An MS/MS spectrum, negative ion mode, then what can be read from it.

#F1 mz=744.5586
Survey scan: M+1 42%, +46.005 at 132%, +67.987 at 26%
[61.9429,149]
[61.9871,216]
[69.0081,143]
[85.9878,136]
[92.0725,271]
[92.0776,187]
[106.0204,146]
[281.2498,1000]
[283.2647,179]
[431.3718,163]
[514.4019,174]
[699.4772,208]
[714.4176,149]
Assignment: The ion is C41H79NO8P-. Class: Glycerophospholipids. Elutes at 13.4 min. Collision energy 24.
Peak assignments: 85.9878 = C2NO3-; 92.0725 = C3H10NO2-; 281.2498 = C18H33O2-; 283.2647 = C18H35O2-

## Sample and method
Organism or sample type: Homo sapiens
Acquired on: Thermo Q Exactive Orbitrap
Study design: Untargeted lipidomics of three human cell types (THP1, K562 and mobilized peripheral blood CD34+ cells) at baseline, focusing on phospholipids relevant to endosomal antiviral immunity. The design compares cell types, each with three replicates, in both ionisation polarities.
Material: cultured cells
Strain: mobilized peripheral blood CD34+ cells
This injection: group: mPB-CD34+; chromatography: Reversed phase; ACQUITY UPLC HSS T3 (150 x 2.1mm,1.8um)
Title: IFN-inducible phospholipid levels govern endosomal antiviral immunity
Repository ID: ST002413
